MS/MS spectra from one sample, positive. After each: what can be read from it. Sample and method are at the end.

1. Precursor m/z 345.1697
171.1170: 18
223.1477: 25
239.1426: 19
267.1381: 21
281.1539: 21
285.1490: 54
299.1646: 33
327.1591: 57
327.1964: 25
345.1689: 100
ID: The ion is C20H25O5+. RT 8.7 min.
Peak formulas, by exact mass: m/z 171.1170 C13H15+ (loss of C7H10O5); m/z 267.1381 C18H19O2+ (loss of C2H6O3); m/z 281.1539 C19H21O2+ (loss of CH2O2 + H2O); m/z 285.1490 C18H21O3+ (loss of C2H4O2); m/z 299.1646 C19H23O3+ (loss of CH2O2); m/z 327.1591 C20H23O4+ (loss of H2O); m/z 345.1689 C20H25O5+ (precursor)

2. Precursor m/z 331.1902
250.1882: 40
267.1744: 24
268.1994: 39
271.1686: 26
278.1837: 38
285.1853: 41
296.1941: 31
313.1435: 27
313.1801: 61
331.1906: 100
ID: The ion is C20H27O4+. RT 8.7 min.
Peak formulas, by exact mass: m/z 267.1744 C19H23O+ (loss of CH2O2 + H2O); m/z 285.1853 C19H25O2+ (loss of CH2O2); m/z 313.1801 C20H25O3+ (loss of H2O); m/z 331.1906 C20H27O4+ (precursor)

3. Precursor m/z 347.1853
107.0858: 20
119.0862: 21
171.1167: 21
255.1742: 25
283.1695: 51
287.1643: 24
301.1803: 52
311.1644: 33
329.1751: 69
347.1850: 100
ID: The ion is C20H27O5+. RT 8.7 min.
Peak formulas, by exact mass: m/z 107.0858 C8H11+; m/z 119.0862 C9H11+; m/z 171.1167 C13H15+ (loss of C7H12O5); m/z 283.1695 C19H23O2+ (loss of CH2O2 + H2O); m/z 287.1643 C18H23O3+ (loss of C2H4O2); m/z 301.1803 C19H25O3+ (loss of CH2O2); m/z 311.1644 C20H23O3+ (loss of 2 H2O); m/z 329.1751 C20H25O4+ (loss of H2O); m/z 347.1850 C20H27O5+ (precursor)

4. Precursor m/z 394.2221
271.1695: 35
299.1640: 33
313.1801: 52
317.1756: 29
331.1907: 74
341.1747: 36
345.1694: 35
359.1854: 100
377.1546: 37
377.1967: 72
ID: Likely formula C21H28O6 ([M+NH4]+, ion C21H32NO6+). RT 8.8 min.
Peak formulas, by exact mass: m/z 271.1695 C18H23O2+ (loss of C3H9NO4); m/z 313.1801 C20H25O3+ (loss of CH7NO3); m/z 317.1756 C19H25O4+ (loss of C2H7NO2); m/z 331.1907 C20H27O4+ (loss of CH5NO2); m/z 341.1747 C21H25O4+ (loss of 2 H2O + NH3); m/z 359.1854 C21H27O5+ (loss of H2O + NH3); m/z 377.1967 C21H29O6+ (loss of NH3)

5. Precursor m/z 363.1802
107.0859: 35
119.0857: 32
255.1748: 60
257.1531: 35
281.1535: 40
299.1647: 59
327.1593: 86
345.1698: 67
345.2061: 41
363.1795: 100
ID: Likely formula C20H26O6 ([M+H]+, ion C20H27O6+). RT 8.8 min.
Peak formulas, by exact mass: m/z 107.0859 C8H11+; m/z 119.0857 C9H11+; m/z 255.1748 C18H23O+ (loss of C2H4O5); m/z 299.1647 C19H23O3+ (loss of CH2O2 + H2O); m/z 327.1593 C20H23O4+ (loss of 2 H2O); m/z 345.1698 C20H25O5+ (loss of H2O); m/z 363.1795 C20H27O6+ (precursor)

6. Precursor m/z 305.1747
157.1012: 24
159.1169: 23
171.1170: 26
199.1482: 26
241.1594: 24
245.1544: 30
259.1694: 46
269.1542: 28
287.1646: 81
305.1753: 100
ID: The ion is C18H25O4+. RT 8.8 min.
Peak formulas, by exact mass: m/z 157.1012 C12H13+ (loss of C6H12O4); m/z 159.1169 C12H15+ (loss of C6H10O4); m/z 171.1170 C13H15+ (loss of C5H10O4); m/z 199.1482 C15H19+ (loss of C3H6O4); m/z 241.1594 C17H21O+ (loss of CH2O2 + H2O); m/z 245.1544 C16H21O2+ (loss of C2H4O2); m/z 259.1694 C17H23O2+ (loss of CH2O2); m/z 269.1542 C18H21O2+ (loss of 2 H2O); m/z 287.1646 C18H23O3+ (loss of H2O); m/z 305.1753 C18H25O4+ (precursor)

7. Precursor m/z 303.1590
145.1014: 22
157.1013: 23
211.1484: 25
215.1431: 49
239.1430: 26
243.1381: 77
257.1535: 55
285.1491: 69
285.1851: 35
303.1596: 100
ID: The ion is C18H23O4+. RT 8.8 min.
Peak formulas, by exact mass: m/z 145.1014 C11H13+ (loss of C7H10O4); m/z 157.1013 C12H13+ (loss of C6H10O4); m/z 211.1484 C16H19+ (loss of C2H4O4); m/z 215.1431 C15H19O+ (loss of C3H4O3); m/z 239.1430 C17H19O+ (loss of CH2O2 + H2O); m/z 243.1381 C16H19O2+ (loss of C2H4O2); m/z 257.1535 C17H21O2+ (loss of CH2O2); m/z 285.1491 C18H21O3+ (loss of H2O); m/z 303.1596 C18H23O4+ (precursor)

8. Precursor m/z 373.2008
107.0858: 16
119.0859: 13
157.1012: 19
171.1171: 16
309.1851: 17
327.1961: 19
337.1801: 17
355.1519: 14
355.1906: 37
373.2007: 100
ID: The ion is C22H29O5+. RT 8.9 min.
Peak formulas, by exact mass: m/z 107.0858 C8H11+; m/z 119.0859 C9H11+; m/z 157.1012 C12H13+; m/z 171.1171 C13H15+; m/z 309.1851 C21H25O2+ (loss of CH2O2 + H2O); m/z 327.1961 C21H27O3+ (loss of CH2O2); m/z 337.1801 C22H25O3+ (loss of 2 H2O); m/z 355.1906 C22H27O4+ (loss of H2O); m/z 373.2007 C22H29O5+ (precursor)

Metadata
Source given for the study: environmental samples
Mass spectrometer: Q Exactive
Preparation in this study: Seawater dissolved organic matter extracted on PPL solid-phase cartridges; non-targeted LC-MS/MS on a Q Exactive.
Extract: PPL solid-phase extraction
Setting: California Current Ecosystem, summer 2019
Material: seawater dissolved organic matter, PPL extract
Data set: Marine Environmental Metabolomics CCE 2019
